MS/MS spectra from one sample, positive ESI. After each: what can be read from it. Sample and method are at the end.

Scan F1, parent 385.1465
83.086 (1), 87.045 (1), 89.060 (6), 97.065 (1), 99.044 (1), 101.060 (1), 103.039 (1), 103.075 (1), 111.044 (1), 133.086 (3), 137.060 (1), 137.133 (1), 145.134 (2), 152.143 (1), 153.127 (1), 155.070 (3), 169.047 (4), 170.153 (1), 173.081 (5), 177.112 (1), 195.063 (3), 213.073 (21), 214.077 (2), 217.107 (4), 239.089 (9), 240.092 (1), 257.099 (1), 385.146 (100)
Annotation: Likely formula C16H26O9 ([M+Na]+, ion C16H26NaO9+). Likely class: Carboxylic acids and derivatives. Retention time: 179 s.
Assigned peaks: 87.045: C4H7O2+ | 89.060: C4H9O2+ | 111.044: C6H7O2+ | 137.133: C10H17+ | 153.127: C10H17O+ | 155.070: C8H11O3+ | 169.047: C6H10NaO4+ | 173.081: C8H13O4+ | 195.063: C8H12NaO4+ | 213.073: C8H14NaO5+ | 217.107: C10H17O5+ | 239.089: C10H16NaO5+ | 385.146: precursor

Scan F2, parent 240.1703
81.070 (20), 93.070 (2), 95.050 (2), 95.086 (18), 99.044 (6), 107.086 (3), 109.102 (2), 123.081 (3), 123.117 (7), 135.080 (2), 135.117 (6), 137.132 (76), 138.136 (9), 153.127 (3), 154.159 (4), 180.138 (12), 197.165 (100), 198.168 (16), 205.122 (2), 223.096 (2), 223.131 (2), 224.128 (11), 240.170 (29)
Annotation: Likely formula C12H21N3O2 ([M+H]+, ion C12H22N3O2+). Retention time: 138 s.
Assigned peaks: 81.070: C6H9+ | 95.086: C7H11+ | 99.044: C5H7O2+ | 123.117: C9H15+ | 135.117: C10H15+ | 137.132: C10H17+ | 154.159: C10H20N+ (C2H2N2O2 lost) | 180.138: C11H18NO+ (CH4N2O lost) | 197.165: C11H21N2O+ (HNCO lost) | 240.170: precursor
Structure candidates, most likely first: 0.18 (5-isocyanato-1,3,3-trimethylcyclohexyl)methylurea, CC1(C)CC(N=C=O)CC(C)(CNC(N)=O)C1 as [M+H]+ | 0.05 [3-(isocyanatomethyl)-3,5,5-trimethylcyclohexyl]urea, CC1(C)CC(NC(N)=O)CC(C)(CN=C=O)C1 as [M+H]+ | 0.04 Isophorone diisocyanate, CC1(C)CC(N=C=O)CC(C)(CN=C=O)C1 as [M+NH4]+ | 0.73 not listed

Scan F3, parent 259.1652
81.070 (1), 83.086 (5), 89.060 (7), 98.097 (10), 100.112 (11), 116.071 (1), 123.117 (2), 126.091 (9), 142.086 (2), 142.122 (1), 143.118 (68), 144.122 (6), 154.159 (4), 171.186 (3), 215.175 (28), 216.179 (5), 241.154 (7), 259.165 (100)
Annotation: Ion formula C12H23N2O4+; adduct and structure open. Retention time: 159 s.
Assigned peaks: 83.086: C6H11+ | 89.060: C4H9O2+ | 98.097: C6H12N+ | 100.112: C6H14N+ | 126.091: C7H12NO+ | 143.118: C7H15N2O+ | 154.159: C10H20N+ | 215.175: C11H23N2O2+ (CO2 lost) | 241.154: C12H21N2O3+ (H2O lost) | 259.165: precursor

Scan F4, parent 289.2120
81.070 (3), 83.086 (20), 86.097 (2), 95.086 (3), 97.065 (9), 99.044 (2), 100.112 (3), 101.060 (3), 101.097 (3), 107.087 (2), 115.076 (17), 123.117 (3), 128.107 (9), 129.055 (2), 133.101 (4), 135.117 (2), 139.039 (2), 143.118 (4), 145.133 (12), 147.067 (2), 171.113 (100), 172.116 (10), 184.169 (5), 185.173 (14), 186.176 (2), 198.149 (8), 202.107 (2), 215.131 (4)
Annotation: Likely formula C14H28N2O4 ([M+H]+, ion C14H29N2O4+). Retention time: 174 s.
Assigned peaks: 83.086: C6H11+ | 97.065: C6H9O+ | 115.076: C6H11O2+ | 128.107: C7H14NO+ | 145.133: C7H17N2O+ | 171.113: C8H15N2O2+ | 184.169: C11H22NO+ | 198.149: C11H20NO2+ (C3H9NO2 lost)

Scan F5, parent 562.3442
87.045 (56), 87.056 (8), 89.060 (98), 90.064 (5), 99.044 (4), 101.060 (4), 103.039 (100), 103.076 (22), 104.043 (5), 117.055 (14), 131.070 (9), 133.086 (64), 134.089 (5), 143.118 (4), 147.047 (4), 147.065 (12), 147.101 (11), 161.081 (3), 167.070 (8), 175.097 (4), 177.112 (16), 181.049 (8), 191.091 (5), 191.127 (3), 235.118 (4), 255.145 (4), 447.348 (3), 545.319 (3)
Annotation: Likely formula C24H48O13 ([M+NH4]+, ion C24H52NO13+). Likely class: Carboxylic acids and derivatives. Retention time: 166 s.
Assigned peaks: 87.045: C4H7O2+ | 89.060: C4H9O2+ | 99.044: C5H7O2+ | 103.039: C4H7O3+ | 103.076: C5H11O2+ | 117.055: C5H9O3+ | 131.070: C6H11O3+ | 147.065: C6H11O4+ | 147.101: C7H15O3+ | 167.070: C9H11O3+ | 175.097: C8H15O4+ | 181.049: C9H9O4+ | 191.091: C8H15O5+ | 235.118: C10H19O6+
Structure candidates for C24H48O13 [M+NH4]+, most likely first: 0.19 CCOC(=O)COCCOCCOCCOCCOCCOCCOCCOCCOCCOCCO (in silico) | 0.03 COC(=O)CCOCCOCCOCCOCCOCCOCCOCCOCCOCCOCCO | 0.78 not listed

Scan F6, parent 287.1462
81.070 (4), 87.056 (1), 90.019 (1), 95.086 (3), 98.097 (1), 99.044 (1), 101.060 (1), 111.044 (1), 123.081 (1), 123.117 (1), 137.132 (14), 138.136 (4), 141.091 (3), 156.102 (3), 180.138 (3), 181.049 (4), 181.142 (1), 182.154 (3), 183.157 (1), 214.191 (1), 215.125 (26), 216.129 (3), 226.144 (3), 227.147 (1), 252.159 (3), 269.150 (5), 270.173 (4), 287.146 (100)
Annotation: Likely formula C12H24O6 ([M+Na]+, ion C12H24NaO6+). Retention time: 149 s.
Assigned peaks: 81.070: C6H9+ | 95.086: C7H11+ | 123.081: C8H11O+ | 137.132: C10H17+ | 141.091: C8H13O2+ | 215.125: C9H20NaO4+ (C3H4O2 lost) | 287.146: precursor

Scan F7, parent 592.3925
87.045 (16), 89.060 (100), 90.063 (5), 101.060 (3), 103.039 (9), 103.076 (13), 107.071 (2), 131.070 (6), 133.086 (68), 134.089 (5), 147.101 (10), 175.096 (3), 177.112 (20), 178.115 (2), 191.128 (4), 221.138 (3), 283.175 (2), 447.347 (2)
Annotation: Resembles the [M+NH4]+ spectrum of dodecaethylene glycol (OCCOCCOCCOCCOCCOCCOCCOCCOCCOCCOCCOCCO, m/z 564.3590); the precursor differs by +C2H4. That gives C26H54O13 ([M+NH4]+). The formula is firmer than the structure. Retention time: 166 s.
Assigned peaks: 87.045: C4H7O2+ | 89.060: C4H9O2+ | 131.070: C6H11O3+ | 175.096: C8H15O4+ | 221.138: C10H21O5+

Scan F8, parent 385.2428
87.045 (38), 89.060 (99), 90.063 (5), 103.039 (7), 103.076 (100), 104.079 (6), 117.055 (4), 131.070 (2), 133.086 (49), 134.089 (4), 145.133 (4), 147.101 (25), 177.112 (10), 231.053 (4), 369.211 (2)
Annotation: Ion formula C17H37O9+; adduct and structure open. Likely class: Organooxygen compounds. Retention time: 141 s.
Assigned peaks: 87.045: C4H7O2+ | 89.060: C4H9O2+ | 103.039: C4H7O3+ | 103.076: C5H11O2+ | 117.055: C5H9O3+ | 147.101: C7H15O3+

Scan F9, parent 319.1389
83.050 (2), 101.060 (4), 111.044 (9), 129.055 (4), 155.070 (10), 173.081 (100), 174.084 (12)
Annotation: Ion formula C14H23O8+; adduct and structure open. Possibly formed in the source. Retention time: 176 s.
Assigned peaks: 101.060: C5H9O2+ | 111.044: C6H7O2+ | 129.055: C6H9O3+ | 155.070: C8H11O3+ | 173.081: C8H13O4+

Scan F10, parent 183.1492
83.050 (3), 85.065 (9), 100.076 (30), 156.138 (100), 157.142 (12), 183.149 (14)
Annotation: Likely formula C10H18N2O ([M+H]+, ion C10H19N2O+). Retention time: 175 s.
Assigned peaks: 85.065: C5H9O+ (C5H10N2 lost) | 100.076: C5H10NO+ (C5H9N lost) | 156.138: C9H18NO+ (HCN lost) | 183.149: precursor

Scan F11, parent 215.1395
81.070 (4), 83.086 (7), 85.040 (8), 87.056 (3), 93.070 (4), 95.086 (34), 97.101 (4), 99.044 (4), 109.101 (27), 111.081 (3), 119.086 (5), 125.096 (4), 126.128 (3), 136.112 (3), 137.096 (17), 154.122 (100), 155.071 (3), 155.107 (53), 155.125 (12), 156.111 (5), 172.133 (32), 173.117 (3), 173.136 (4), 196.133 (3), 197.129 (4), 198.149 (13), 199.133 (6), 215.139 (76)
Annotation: Likely formula C10H18N2O3 ([M+H]+, ion C10H19N2O3+). Retention time: 136 s.
Assigned peaks: 83.086: C6H11+ | 85.040: C3H5N2O+ | 93.070: C7H9+ | 95.086: C7H11+ | 99.044: C5H7O2+ | 109.101: C8H13+ | 119.086: C9H11+ (CH8N2O3 lost) | 125.096: C8H13O+ (C2H6N2O2 lost) | 137.096: C9H13O+ (CH6N2O2 lost) | 154.122: C9H16NO+ (CH3NO2 lost) | 155.107: C9H15O2+ (CH4N2O lost) | 172.133: C9H18NO2+ (HNCO lost) | 215.139: precursor
Structure candidates for C10H18N2O3 [M+H]+, most likely first: 0.38 Dethiobiotin, CC1NC(=O)NC1CCCCCC(=O)O | 0.04 2-[1-[(carbamoylamino)methyl]cyclohexyl]acetic acid, NC(=O)NCC1(CC(=O)O)CCCCC1 | 0.58 not listed

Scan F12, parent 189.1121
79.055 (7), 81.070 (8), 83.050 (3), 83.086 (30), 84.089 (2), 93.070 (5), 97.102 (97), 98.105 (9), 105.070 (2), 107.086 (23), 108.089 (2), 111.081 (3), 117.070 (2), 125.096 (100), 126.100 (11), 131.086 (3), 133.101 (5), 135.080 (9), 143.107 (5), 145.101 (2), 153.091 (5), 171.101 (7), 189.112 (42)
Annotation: Level 2: Azelaic acid | C9H16O4 | [M+H]+ | O=C(O)CCCCCCCC(=O)O Shorthand FA 9:1;O2. Retention time: 169 s.
Assigned peaks: 79.055: C6H7+ | 81.070: C6H9+ | 83.050: C5H7O+ | 83.086: C6H11+ | 93.070: C7H9+ (C2H8O4 lost) | 97.102: C7H13+ (C2H4O4 lost) | 107.086: C8H11+ (CH6O4 lost) | 111.081: C7H11O+ (C2H6O3 lost) | 117.070: C9H9+ (H8O4 lost) | 125.096: C8H13O+ (CH2O2 + H2O lost) | 135.080: C9H11O+ (3 H2O lost) | 143.107: C8H15O2+ (CH2O2 lost) | 153.091: C9H13O2+ (2 H2O lost) | 171.101: C9H15O3+ (H2O lost) | 189.112: precursor

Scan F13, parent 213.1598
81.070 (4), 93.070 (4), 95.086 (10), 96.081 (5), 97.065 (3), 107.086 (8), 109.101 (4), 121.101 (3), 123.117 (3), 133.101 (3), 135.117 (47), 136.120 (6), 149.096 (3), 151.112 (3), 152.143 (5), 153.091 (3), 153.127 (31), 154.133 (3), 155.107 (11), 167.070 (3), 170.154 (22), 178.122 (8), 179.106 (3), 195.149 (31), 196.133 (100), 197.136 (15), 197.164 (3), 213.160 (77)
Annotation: Ion formula C11H21N2O2+; adduct and structure open. Retention time: 144 s.
Assigned peaks: 93.070: C7H9+ | 95.086: C7H11+ | 96.081: C6H10N+ | 107.086: C8H11+ | 135.117: C10H15+ (CH6N2O2 lost) | 152.143: C10H18N+ (CH3NO2 lost) | 153.127: C10H17O+ (CH4N2O lost) | 155.107: C9H15O2+ (C2H6N2 lost) | 170.154: C10H20NO+ (HNCO lost) | 178.122: C11H16NO+ (H2O + NH3 lost) | 195.149: C11H19N2O+ (H2O lost) | 196.133: C11H18NO2+ (NH3 lost) | 213.160: precursor

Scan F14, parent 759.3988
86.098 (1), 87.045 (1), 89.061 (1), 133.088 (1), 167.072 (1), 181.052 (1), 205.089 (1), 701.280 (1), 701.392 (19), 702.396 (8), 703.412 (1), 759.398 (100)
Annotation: Unassigned. Retention time: 163 s.

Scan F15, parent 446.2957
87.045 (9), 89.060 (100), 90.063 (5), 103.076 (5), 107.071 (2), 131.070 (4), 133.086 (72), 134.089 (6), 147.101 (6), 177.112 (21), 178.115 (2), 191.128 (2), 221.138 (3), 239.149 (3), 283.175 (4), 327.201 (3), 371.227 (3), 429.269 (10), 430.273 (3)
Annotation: Likely formula C19H40O10 ([M+NH4]+, ion C19H44NO10+). Retention time: 140 s.
Assigned peaks: 87.045: C4H7O2+ | 89.060: C4H9O2+ | 103.076: C5H11O2+ | 147.101: C7H15O3+ | 429.269: C19H41O10+ (NH3 lost)
Structure candidates for C19H40O10 [M+NH4]+, most likely first: 0.27 CC(O)COCCOCCOCCOCCOCCOCCOCCOCCO | 0.09 CC(CO)OCCOCCOCCOCCOCCOCCOCCOCCO (in silico) | 0.07 nonaethylene glycol monomethyl ether, COCCOCCOCCOCCOCCOCCOCCOCCOCCO | 0.04 OCCCOCCOCCOCCOCCOCCOCCOCCOCCO (in silico) | 0.53 not listed

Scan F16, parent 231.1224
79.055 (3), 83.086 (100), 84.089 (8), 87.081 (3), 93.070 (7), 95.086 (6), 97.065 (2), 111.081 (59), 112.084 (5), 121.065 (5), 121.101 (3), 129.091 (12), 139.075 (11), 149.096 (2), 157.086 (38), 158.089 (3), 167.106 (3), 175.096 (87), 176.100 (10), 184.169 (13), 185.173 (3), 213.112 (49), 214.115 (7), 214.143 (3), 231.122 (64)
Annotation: Likely formula C11H18O5 ([M+H]+, ion C11H19O5+). Retention time: 137 s.
Assigned peaks: 83.086: C6H11+ | 93.070: C7H9+ | 95.086: C7H11+ | 111.081: C7H11O+ | 121.065: C8H9O+ | 129.091: C7H13O2+ | 139.075: C8H11O2+ (C3H8O3 lost) | 157.086: C8H13O3+ (C3H6O2 lost) | 175.096: C8H15O4+ (C3H4O lost) | 213.112: C11H17O4+ (H2O lost) | 231.122: precursor
Structure candidates for C11H18O5 [M+H]+, most likely first: 0.23 8-(oxiran-2-ylmethoxy)-8-oxooctanoic acid, O=C(O)CCCCCCC(=O)OCC1CO1 | 0.77 not listed

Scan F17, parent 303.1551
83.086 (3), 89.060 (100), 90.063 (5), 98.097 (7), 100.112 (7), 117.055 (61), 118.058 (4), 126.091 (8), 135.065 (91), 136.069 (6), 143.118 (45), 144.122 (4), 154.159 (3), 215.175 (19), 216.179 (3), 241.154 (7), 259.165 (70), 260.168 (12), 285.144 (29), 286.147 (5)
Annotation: Ion formula C13H23N2O6+; adduct and structure open. Retention time: 159 s.
Assigned peaks: 89.060: C4H9O2+ | 98.097: C6H12N+ | 100.112: C6H14N+ | 117.055: C5H9O3+ | 126.091: C7H12NO+ | 135.065: C5H11O4+ | 143.118: C7H15N2O+ | 215.175: C11H23N2O2+ (C2O4 lost) | 241.154: C12H21N2O3+ (CH2O3 lost) | 259.165: C12H23N2O4+ (CO2 lost) | 285.144: C13H21N2O5+ (H2O lost)

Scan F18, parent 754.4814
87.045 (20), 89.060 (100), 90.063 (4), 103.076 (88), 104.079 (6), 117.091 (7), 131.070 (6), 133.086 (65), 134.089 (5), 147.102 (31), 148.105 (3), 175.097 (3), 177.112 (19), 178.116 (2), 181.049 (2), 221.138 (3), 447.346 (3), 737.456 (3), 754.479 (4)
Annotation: Likely formula C33H68O17 ([M+NH4]+, ion C33H72NO17+). Likely class: Organooxygen compounds. Retention time: 173 s.
Assigned peaks: 87.045: C4H7O2+ | 89.060: C4H9O2+ | 103.076: C5H11O2+ | 117.091: C6H13O2+ | 131.070: C6H11O3+ | 147.102: C7H15O3+ | 754.479: precursor
Structure candidates for C33H68O17 [M+NH4]+, most likely first: 0.48 COCCOCCOCCOCCOCCOCCOCCOCCOCCOCCOCCOCCOCCOCCOCCOCCO | 0.52 not listed

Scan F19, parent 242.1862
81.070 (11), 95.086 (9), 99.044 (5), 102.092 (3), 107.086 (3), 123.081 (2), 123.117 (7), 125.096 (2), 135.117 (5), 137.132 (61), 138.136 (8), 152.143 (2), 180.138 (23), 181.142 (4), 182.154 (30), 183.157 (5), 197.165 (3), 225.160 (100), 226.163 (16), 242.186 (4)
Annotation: Likely formula C12H20N2O2 ([M+NH4]+, ion C12H24N3O2+). Retention time: 145 s.
Assigned peaks: 81.070: C6H9+ | 95.086: C7H11+ | 99.044: C5H7O2+ | 123.117: C9H15+ | 135.117: C10H15+ | 137.132: C10H17+ | 180.138: C11H18NO+ (CH6N2O lost) | 182.154: C11H20NO+ (CH4N2O lost) | 225.160: C12H21N2O2+ (NH3 lost) | 242.186: precursor
Structure candidates, most likely first: 0.46 N-[(5-isocyanato-1,3,3-trimethylcyclohexyl)methyl]formamide, CC1(C)CC(N=C=O)CC(C)(CNC=O)C1 as [M+NH4]+ | 0.05 CC1(C)CC(NC=O)CC(C)(CNC(N)=O)C1 as [M+H]+ | 0.49 not listed

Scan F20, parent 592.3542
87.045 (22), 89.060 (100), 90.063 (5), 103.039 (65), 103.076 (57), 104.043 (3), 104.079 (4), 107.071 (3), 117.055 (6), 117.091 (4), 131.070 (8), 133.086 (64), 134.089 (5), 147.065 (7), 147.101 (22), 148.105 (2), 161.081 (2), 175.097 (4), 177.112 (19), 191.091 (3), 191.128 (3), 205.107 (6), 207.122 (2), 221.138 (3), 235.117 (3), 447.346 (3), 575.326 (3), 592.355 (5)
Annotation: Likely formula C25H50O14 ([M+NH4]+, ion C25H54NO14+). Retention time: 163 s.
Assigned peaks: 87.045: C4H7O2+ | 89.060: C4H9O2+ | 103.039: C4H7O3+ | 103.076: C5H11O2+ | 117.055: C5H9O3+ | 117.091: C6H13O2+ | 131.070: C6H11O3+ | 147.065: C6H11O4+ | 147.101: C7H15O3+ | 175.097: C8H15O4+ | 205.107: C9H17O5+ | 592.355: precursor
Structure candidates for C25H50O14 [M+NH4]+, most likely first: 0.18 COC(=O)COCCOCCOCCOCCOCCOCCOCCOCCOCCOCCOCCO | 0.82 not listed

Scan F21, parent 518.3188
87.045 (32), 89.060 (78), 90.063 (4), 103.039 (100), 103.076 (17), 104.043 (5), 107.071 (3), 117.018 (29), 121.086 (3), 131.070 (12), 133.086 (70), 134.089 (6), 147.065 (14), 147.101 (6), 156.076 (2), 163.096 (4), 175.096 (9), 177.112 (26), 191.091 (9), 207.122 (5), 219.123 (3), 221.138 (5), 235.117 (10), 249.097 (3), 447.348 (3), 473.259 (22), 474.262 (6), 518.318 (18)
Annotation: Likely formula C22H44O12 ([M+NH4]+, ion C22H48NO12+). Likely class: Carboxylic acids and derivatives. Retention time: 137 s.
Assigned peaks: 87.045: C4H7O2+ | 89.060: C4H9O2+ | 103.039: C4H7O3+ | 103.076: C5H11O2+ | 117.018: C4H5O4+ | 131.070: C6H11O3+ | 147.065: C6H11O4+ | 147.101: C7H15O3+ | 163.096: C7H15O4+ | 175.096: C8H15O4+ | 191.091: C8H15O5+ | 221.138: C10H21O5+ | 235.117: C10H19O6+ | 473.259: C20H41O12+ (C2H7N lost) | 518.318: precursor
Structure candidates for C22H44O12 [M+NH4]+, most likely first: 0.20 CCOC(=O)COCCOCCOCCOCCOCCOCCOCCOCCOCCO (in silico) | 0.03 COC(=O)CCOCCOCCOCCOCCOCCOCCOCCOCCOCCO | 0.77 not listed

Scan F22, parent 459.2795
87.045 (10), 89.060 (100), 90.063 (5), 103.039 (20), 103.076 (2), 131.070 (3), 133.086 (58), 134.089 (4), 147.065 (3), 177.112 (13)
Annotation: Ion formula C20H43O11+; adduct and structure open. Likely class: Organooxygen compounds. Retention time: 135 s.
Assigned peaks: 87.045: C4H7O2+ | 89.060: C4H9O2+ | 103.039: C4H7O3+

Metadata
Organism or sample type: Homo sapiens
Acquired on: Q Exactive
Study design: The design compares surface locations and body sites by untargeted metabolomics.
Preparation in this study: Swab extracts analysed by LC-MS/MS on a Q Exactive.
Sample metadata: area: left; material: skin swab
Title: MS Human habitat Group 3
